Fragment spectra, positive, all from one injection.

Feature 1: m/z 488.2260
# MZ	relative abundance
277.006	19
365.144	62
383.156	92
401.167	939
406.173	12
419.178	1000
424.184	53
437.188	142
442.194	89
Unknown. Retention time: 13.5 min.

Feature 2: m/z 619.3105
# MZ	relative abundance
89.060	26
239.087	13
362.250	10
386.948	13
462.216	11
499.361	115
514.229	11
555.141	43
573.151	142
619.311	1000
Unassigned. Retention time: 13.6 min.

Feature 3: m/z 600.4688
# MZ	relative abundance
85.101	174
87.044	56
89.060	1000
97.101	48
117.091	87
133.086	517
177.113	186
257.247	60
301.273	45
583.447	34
The ion is C30H66NO10+. Class: Organooxygen compounds. Estimated probability 1.00. Retention time: 13.6 min.
Peaks: 85.101 = C6H13+; 87.044 = C4H7O2+; 89.060 = C4H9O2+; 97.101 = C7H13+; 117.091 = C6H13O2+; 133.086 = C6H13O3+; 177.113 = C8H17O4+; 257.247 = C16H33O2+; 301.273 = C18H37O3+

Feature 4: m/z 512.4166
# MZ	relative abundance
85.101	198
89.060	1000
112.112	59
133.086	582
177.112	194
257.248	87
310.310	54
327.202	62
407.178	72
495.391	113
The ion is C26H58NO8+. Class: Organooxygen compounds. Estimated probability 0.99. Retention time: 13.6 min.
Peaks: 85.101 = C6H13+; 89.060 = C4H9O2+; 133.086 = C6H13O3+; 177.112 = C8H17O4+; 257.248 = C16H33O2+; 327.202 = C14H31O8+; 495.391 = C26H55O8+

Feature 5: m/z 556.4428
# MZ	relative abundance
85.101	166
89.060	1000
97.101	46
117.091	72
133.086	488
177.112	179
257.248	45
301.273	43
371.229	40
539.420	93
The ion is C28H62NO9+. Class: Organooxygen compounds. Estimated probability 1.00. Retention time: 13.6 min.
Peaks: 85.101 = C6H13+; 89.060 = C4H9O2+; 97.101 = C7H13+; 117.091 = C6H13O2+; 133.086 = C6H13O3+; 177.112 = C8H17O4+; 257.248 = C16H33O2+; 371.229 = C16H35O9+

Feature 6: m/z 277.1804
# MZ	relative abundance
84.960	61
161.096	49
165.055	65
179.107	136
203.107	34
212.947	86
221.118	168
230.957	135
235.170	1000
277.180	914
The ion is C17H25O3+. Estimated probability 0.99. Retention time: 13.6 min.
Peaks: 161.096 = C11H13O+; 165.055 = C9H9O3+; 179.107 = C11H15O2+; 221.118 = C13H17O3+; 235.170 = C15H23O2+; 277.180 = C17H25O3+ precursor

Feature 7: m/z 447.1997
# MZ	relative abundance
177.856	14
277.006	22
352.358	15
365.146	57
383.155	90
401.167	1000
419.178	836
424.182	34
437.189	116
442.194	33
Unknown. Retention time: 13.6 min.

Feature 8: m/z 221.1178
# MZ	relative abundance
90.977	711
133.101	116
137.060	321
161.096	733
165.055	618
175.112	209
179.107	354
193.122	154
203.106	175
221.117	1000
The ion is C13H17O3+. Estimated probability 0.99. Retention time: 13.7 min.
Peaks: 133.101 = C10H13+; 137.060 = C8H9O2+; 161.096 = C11H13O+; 165.055 = C9H9O3+; 175.112 = C12H15O+; 179.107 = C11H15O2+; 193.122 = C12H17O2+; 203.106 = C13H15O2+; 221.117 = C13H17O3+ precursor

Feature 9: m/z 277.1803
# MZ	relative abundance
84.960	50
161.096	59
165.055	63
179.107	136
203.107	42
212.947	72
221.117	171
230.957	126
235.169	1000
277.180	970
The ion is C17H25O3+. Estimated probability 0.99. Retention time: 13.7 min.
Peaks: 161.096 = C11H13O+; 165.055 = C9H9O3+; 179.107 = C11H15O2+; 203.107 = C13H15O2+; 221.117 = C13H17O3+; 235.169 = C15H23O2+; 277.180 = C17H25O3+ precursor

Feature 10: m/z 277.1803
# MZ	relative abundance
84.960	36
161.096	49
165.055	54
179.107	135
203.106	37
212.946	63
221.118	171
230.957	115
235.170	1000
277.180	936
The ion is C17H25O3+. Estimated probability 0.99. Retention time: 13.8 min.
Peaks: 161.096 = C11H13O+; 165.055 = C9H9O3+; 179.107 = C11H15O2+; 221.118 = C13H17O3+; 235.170 = C15H23O2+; 277.180 = C17H25O3+ precursor

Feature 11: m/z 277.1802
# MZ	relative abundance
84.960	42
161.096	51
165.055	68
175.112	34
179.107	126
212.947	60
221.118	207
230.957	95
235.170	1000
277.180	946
The ion is C17H25O3+. Estimated probability 0.99. Retention time: 13.9 min.
Peaks: 161.096 = C11H13O+; 165.055 = C9H9O3+; 179.107 = C11H15O2+; 221.118 = C13H17O3+; 235.170 = C15H23O2+; 277.180 = C17H25O3+ precursor

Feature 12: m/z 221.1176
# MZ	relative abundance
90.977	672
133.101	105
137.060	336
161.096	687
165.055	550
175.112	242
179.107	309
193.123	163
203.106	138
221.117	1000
The ion is C13H17O3+. Estimated probability 0.99. Retention time: 13.9 min.
Peaks: 133.101 = C10H13+; 137.060 = C8H9O2+; 161.096 = C11H13O+; 165.055 = C9H9O3+; 175.112 = C12H15O+; 179.107 = C11H15O2+; 193.123 = C12H17O2+; 203.106 = C13H15O2+; 221.117 = C13H17O3+ precursor

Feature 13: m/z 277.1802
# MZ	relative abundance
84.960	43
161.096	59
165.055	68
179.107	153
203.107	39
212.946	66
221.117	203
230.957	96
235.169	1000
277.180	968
The ion is C17H25O3+. Estimated probability 0.99. Retention time: 14.0 min.
Peaks: 161.096 = C11H13O+; 165.055 = C9H9O3+; 179.107 = C11H15O2+; 221.117 = C13H17O3+; 235.169 = C15H23O2+; 277.180 = C17H25O3+ precursor

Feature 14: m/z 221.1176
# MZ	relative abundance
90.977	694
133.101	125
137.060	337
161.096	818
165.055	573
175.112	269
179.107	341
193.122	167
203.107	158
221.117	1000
The ion is C13H17O3+. Estimated probability 0.99. Retention time: 14.0 min.
Peaks: 133.101 = C10H13+; 137.060 = C8H9O2+; 161.096 = C11H13O+; 165.055 = C9H9O3+; 175.112 = C12H15O+; 179.107 = C11H15O2+; 193.122 = C12H17O2+; 203.107 = C13H15O2+; 221.117 = C13H17O3+ precursor

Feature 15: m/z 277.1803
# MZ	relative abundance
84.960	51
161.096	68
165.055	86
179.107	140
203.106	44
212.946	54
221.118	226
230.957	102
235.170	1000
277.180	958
The ion is C17H25O3+. Estimated probability 0.99. Retention time: 14.1 min.
Peaks: 161.096 = C11H13O+; 165.055 = C9H9O3+; 179.107 = C11H15O2+; 203.106 = C13H15O2+; 221.118 = C13H17O3+; 235.170 = C15H23O2+; 277.180 = C17H25O3+ precursor

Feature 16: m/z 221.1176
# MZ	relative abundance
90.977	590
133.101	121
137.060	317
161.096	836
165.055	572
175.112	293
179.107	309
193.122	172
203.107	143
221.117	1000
The ion is C13H17O3+. Estimated probability 0.99. Co-elutes with scan 15, which gives this ion as a fragment: possibly formed in the source. Retention time: 14.1 min.
Peaks: 133.101 = C10H13+; 137.060 = C8H9O2+; 161.096 = C11H13O+; 165.055 = C9H9O3+; 175.112 = C12H15O+; 179.107 = C11H15O2+; 193.122 = C12H17O2+; 203.107 = C13H15O2+; 221.117 = C13H17O3+ precursor

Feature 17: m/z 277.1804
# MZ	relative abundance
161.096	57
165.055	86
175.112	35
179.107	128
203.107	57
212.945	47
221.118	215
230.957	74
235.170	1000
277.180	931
The ion is C17H25O3+. Estimated probability 0.99. Retention time: 14.2 min.
Peaks: 161.096 = C11H13O+; 165.055 = C9H9O3+; 179.107 = C11H15O2+; 203.107 = C13H15O2+; 221.118 = C13H17O3+; 235.170 = C15H23O2+; 277.180 = C17H25O3+ precursor

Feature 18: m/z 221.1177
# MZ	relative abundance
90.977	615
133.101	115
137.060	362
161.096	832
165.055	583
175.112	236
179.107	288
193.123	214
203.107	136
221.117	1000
The ion is C13H17O3+. Estimated probability 0.99. Retention time: 14.2 min.
Peaks: 133.101 = C10H13+; 137.060 = C8H9O2+; 161.096 = C11H13O+; 165.055 = C9H9O3+; 175.112 = C12H15O+; 179.107 = C11H15O2+; 193.123 = C12H17O2+; 203.107 = C13H15O2+; 221.117 = C13H17O3+ precursor

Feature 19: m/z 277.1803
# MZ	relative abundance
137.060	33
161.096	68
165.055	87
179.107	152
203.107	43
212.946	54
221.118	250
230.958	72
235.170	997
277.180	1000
The ion is C17H25O3+. Estimated probability 0.99. Retention time: 14.2 min.
Peaks: 161.096 = C11H13O+; 165.055 = C9H9O3+; 179.107 = C11H15O2+; 203.107 = C13H15O2+; 221.118 = C13H17O3+; 235.170 = C15H23O2+; 277.180 = C17H25O3+ precursor

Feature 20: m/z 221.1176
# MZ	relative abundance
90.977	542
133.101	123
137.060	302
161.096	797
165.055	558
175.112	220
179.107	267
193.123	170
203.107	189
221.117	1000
The ion is C13H17O3+. Estimated probability 0.99. Retention time: 14.3 min.
Peaks: 133.101 = C10H13+; 137.060 = C8H9O2+; 161.096 = C11H13O+; 165.055 = C9H9O3+; 175.112 = C12H15O+; 179.107 = C11H15O2+; 193.123 = C12H17O2+; 203.107 = C13H15O2+; 221.117 = C13H17O3+ precursor

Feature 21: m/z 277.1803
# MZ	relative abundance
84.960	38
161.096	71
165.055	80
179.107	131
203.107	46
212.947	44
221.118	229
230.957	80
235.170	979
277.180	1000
The ion is C17H25O3+. Estimated probability 0.99. Retention time: 14.3 min.
Peaks: 161.096 = C11H13O+; 165.055 = C9H9O3+; 179.107 = C11H15O2+; 203.107 = C13H15O2+; 221.118 = C13H17O3+; 235.170 = C15H23O2+; 277.180 = C17H25O3+ precursor

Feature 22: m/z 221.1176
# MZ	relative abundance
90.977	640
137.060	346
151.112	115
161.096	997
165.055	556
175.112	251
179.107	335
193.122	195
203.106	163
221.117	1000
The ion is C13H17O3+. Estimated probability 0.99. Retention time: 14.4 min.
Peaks: 137.060 = C8H9O2+; 151.112 = C10H15O+; 161.096 = C11H13O+; 165.055 = C9H9O3+; 175.112 = C12H15O+; 179.107 = C11H15O2+; 193.122 = C12H17O2+; 203.106 = C13H15O2+; 221.117 = C13H17O3+ precursor

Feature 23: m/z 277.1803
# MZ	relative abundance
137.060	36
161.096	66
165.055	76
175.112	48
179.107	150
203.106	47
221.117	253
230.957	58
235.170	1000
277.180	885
The ion is C17H25O3+. Estimated probability 0.99. Retention time: 14.4 min.
Peaks: 161.096 = C11H13O+; 165.055 = C9H9O3+; 175.112 = C12H15O+; 179.107 = C11H15O2+; 203.106 = C13H15O2+; 221.117 = C13H17O3+; 235.170 = C15H23O2+; 277.180 = C17H25O3+ precursor

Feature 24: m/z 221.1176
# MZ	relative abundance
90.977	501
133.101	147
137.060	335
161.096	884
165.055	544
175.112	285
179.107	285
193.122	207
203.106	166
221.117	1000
The ion is C13H17O3+. Estimated probability 0.99. Retention time: 14.5 min.
Peaks: 133.101 = C10H13+; 137.060 = C8H9O2+; 161.096 = C11H13O+; 165.055 = C9H9O3+; 175.112 = C12H15O+; 179.107 = C11H15O2+; 193.122 = C12H17O2+; 203.106 = C13H15O2+; 221.117 = C13H17O3+ precursor

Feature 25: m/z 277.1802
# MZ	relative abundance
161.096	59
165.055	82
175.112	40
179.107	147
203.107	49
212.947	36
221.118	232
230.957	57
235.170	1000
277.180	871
The ion is C17H25O3+. Estimated probability 0.99. Retention time: 14.5 min.
Peaks: 161.096 = C11H13O+; 165.055 = C9H9O3+; 179.107 = C11H15O2+; 203.107 = C13H15O2+; 221.118 = C13H17O3+; 235.170 = C15H23O2+; 277.180 = C17H25O3+ precursor

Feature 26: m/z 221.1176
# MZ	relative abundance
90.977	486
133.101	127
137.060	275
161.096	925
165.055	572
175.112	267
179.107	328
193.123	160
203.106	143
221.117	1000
The ion is C13H17O3+. Estimated probability 0.99. Retention time: 14.6 min.
Peaks: 133.101 = C10H13+; 137.060 = C8H9O2+; 161.096 = C11H13O+; 165.055 = C9H9O3+; 175.112 = C12H15O+; 179.107 = C11H15O2+; 193.123 = C12H17O2+; 203.106 = C13H15O2+; 221.117 = C13H17O3+ precursor

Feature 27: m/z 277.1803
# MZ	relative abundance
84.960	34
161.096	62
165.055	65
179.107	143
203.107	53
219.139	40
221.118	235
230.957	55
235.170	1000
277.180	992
The ion is C17H25O3+. Estimated probability 0.99. Retention time: 14.6 min.
Peaks: 161.096 = C11H13O+; 165.055 = C9H9O3+; 179.107 = C11H15O2+; 203.107 = C13H15O2+; 219.139 = C14H19O2+; 221.118 = C13H17O3+; 235.170 = C15H23O2+; 277.180 = C17H25O3+ precursor

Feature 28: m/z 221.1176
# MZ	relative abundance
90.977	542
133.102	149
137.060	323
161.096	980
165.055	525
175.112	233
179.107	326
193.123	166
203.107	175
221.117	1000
The ion is C13H17O3+. Estimated probability 0.99. Retention time: 14.6 min.
Peaks: 133.102 = C10H13+; 137.060 = C8H9O2+; 161.096 = C11H13O+; 165.055 = C9H9O3+; 175.112 = C12H15O+; 179.107 = C11H15O2+; 193.123 = C12H17O2+; 203.107 = C13H15O2+; 221.117 = C13H17O3+ precursor

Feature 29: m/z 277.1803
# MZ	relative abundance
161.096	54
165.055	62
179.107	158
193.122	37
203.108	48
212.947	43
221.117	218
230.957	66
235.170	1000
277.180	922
The ion is C17H25O3+. Estimated probability 0.99. Retention time: 14.7 min.
Peaks: 161.096 = C11H13O+; 165.055 = C9H9O3+; 179.107 = C11H15O2+; 203.108 = C13H15O2+; 221.117 = C13H17O3+; 235.170 = C15H23O2+; 277.180 = C17H25O3+ precursor

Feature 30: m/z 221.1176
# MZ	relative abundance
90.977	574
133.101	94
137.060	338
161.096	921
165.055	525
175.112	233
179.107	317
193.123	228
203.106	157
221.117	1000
The ion is C13H17O3+. Estimated probability 0.99. Retention time: 14.7 min.
Peaks: 133.101 = C10H13+; 137.060 = C8H9O2+; 161.096 = C11H13O+; 165.055 = C9H9O3+; 175.112 = C12H15O+; 179.107 = C11H15O2+; 193.123 = C12H17O2+; 203.106 = C13H15O2+; 221.117 = C13H17O3+ precursor

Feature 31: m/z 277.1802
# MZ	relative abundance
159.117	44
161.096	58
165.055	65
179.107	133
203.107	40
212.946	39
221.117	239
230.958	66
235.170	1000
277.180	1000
The ion is C17H25O3+. Estimated probability 0.99. Retention time: 14.8 min.
Peaks: 159.117 = C12H15+; 161.096 = C11H13O+; 165.055 = C9H9O3+; 179.107 = C11H15O2+; 203.107 = C13H15O2+; 221.117 = C13H17O3+; 235.170 = C15H23O2+; 277.180 = C17H25O3+ precursor

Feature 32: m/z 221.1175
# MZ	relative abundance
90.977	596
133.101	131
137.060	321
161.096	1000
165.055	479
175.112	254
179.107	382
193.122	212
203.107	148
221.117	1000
The ion is C13H17O3+. Estimated probability 0.99. Retention time: 14.8 min.
Peaks: 133.101 = C10H13+; 137.060 = C8H9O2+; 161.096 = C11H13O+; 165.055 = C9H9O3+; 175.112 = C12H15O+; 179.107 = C11H15O2+; 193.122 = C12H17O2+; 203.107 = C13H15O2+; 221.117 = C13H17O3+ precursor

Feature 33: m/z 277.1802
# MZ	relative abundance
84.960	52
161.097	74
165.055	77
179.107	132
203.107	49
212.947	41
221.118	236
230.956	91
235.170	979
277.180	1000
The ion is C17H25O3+. Estimated probability 0.99. Retention time: 14.9 min.
Peaks: 161.097 = C11H13O+; 165.055 = C9H9O3+; 179.107 = C11H15O2+; 203.107 = C13H15O2+; 221.118 = C13H17O3+; 235.170 = C15H23O2+; 277.180 = C17H25O3+ precursor

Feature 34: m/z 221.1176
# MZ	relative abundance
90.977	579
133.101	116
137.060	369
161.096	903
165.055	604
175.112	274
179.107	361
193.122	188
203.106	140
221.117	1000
The ion is C13H17O3+. Estimated probability 0.99. Retention time: 14.9 min.
Peaks: 133.101 = C10H13+; 137.060 = C8H9O2+; 161.096 = C11H13O+; 165.055 = C9H9O3+; 175.112 = C12H15O+; 179.107 = C11H15O2+; 193.122 = C12H17O2+; 203.106 = C13H15O2+; 221.117 = C13H17O3+ precursor

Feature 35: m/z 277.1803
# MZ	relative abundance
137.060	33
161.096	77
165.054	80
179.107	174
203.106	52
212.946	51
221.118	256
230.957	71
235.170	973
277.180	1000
The ion is C17H25O3+. Estimated probability 0.99. Retention time: 15.0 min.
Peaks: 161.096 = C11H13O+; 165.054 = C9H9O3+; 179.107 = C11H15O2+; 203.106 = C13H15O2+; 221.118 = C13H17O3+; 235.170 = C15H23O2+; 277.180 = C17H25O3+ precursor

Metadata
Source given for the study: environmental samples
Instrument: Q Exactive
Study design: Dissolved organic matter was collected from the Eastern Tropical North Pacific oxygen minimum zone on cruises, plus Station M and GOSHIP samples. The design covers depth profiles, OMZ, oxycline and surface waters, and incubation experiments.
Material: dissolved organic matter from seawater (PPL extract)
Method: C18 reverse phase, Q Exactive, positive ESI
Extract: solid phase extraction (PPL), methanol
Data set: Lab ETNP 2017 and 2018
MassIVE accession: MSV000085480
